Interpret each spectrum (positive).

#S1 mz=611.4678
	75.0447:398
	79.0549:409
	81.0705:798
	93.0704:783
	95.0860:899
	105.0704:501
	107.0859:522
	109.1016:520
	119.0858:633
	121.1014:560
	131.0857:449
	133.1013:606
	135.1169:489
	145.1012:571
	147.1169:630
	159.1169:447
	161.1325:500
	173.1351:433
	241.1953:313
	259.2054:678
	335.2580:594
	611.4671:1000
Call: Ion formula C39H63O5+; adduct and structure open. Retention 5.8 min.
Fragment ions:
- 611.4671 = C39H63O5+ precursor
- 335.2580 = C21H35O3+
- 259.2054 = C18H27O+
- 241.1953 = C18H25+
- 161.1325 = C12H17+
- 159.1169 = C12H15+
- 147.1169 = C11H15+
- 145.1012 = C11H13+
- 135.1169 = C10H15+
- 133.1013 = C10H13+
- 131.0857 = C10H11+
- 121.1014 = C9H13+
- 119.0858 = C9H11+
- 109.1016 = C8H13+
- 107.0859 = C8H11+
- 105.0704 = C8H9+
- 95.0860 = C7H11+
- 93.0704 = C7H9+
- 81.0705 = C6H9+
- 79.0549 = C6H7+
- 75.0447 = C3H7O2+

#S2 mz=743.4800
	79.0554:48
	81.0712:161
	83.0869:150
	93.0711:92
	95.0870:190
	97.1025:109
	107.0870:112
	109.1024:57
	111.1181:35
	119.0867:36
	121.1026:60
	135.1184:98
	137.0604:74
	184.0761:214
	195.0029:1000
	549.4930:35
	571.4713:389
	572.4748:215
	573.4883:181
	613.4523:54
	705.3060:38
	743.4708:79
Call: No confident match or formula. Retention 7.4 min.

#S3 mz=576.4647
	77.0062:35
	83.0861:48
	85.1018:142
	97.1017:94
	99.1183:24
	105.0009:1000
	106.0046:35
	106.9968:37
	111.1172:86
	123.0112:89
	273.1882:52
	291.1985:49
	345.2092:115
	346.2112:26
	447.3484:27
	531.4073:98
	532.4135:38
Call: C32H66NO5S+; most likely C32H62O5S as [M+NH4]+. No structure assigned. Likely class: Carboxylic acids and derivatives. Retention 6.6 min.
Fragment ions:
- 531.4073 = C30H59O5S+ (loss of C2H7N)
- 291.1985 = C15H31O3S+
- 273.1882 = C15H29O2S+
- 123.0112 = C3H7O3S+
- 111.1172 = C8H15+
- 105.0009 = C3H5O2S+
- 97.1017 = C7H13+
- 85.1018 = C6H13+
- 83.0861 = C6H11+

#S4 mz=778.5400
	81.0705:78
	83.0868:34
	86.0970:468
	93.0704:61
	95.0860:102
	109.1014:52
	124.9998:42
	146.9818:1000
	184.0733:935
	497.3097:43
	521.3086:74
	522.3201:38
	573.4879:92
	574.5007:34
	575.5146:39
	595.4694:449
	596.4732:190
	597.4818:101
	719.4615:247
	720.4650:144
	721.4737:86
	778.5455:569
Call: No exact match. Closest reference: PC 34:1 ([M+Na]+ 782.5670), shifted by -4.0313 (-H4). 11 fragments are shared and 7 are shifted. Formula C42H78NO8P, [M+Na]+. The link is tentative. Retention 7.2 min.
Fragment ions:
- 778.5455 = C42H78NNaO8P+ precursor
- 719.4615 = C39H69NaO8P+ (loss of C3H9N)
- 574.5007 = C40H64NO+
- 146.9818 = C2H5NaO4P+
- 109.1014 = C8H13+
- 95.0860 = C7H11+
- 93.0704 = C7H9+
- 86.0970 = C5H12N+
- 81.0705 = C6H9+

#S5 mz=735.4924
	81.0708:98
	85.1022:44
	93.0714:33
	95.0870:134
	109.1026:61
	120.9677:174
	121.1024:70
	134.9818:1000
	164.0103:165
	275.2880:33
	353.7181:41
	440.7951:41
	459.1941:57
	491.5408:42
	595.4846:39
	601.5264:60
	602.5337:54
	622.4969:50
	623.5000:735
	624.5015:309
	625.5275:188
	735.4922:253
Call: Ion formula C40H73NaO8P+; adduct and structure open. This ion alone may not settle the call. Retention 7.7 min.
Fragment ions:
- 735.4922 = C40H73NaO8P+ precursor
- 134.9818 = CH5NaO4P+
- 121.1024 = C9H13+
- 85.1022 = C6H13+
- 81.0708 = C6H9+

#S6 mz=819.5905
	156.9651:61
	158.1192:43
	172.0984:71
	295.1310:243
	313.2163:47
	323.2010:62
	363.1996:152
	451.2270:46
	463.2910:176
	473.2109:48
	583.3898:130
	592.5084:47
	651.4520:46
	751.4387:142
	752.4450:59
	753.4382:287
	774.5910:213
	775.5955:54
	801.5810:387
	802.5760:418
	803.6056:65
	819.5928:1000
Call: Not annotated. Retention 7.6 min.

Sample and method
Sample origin: Zea mays
Mass spectrometer: Q-Exactive
Method: Q-Exactive LC-MS/MS
Health: healthy
Project: 3D-Maize I
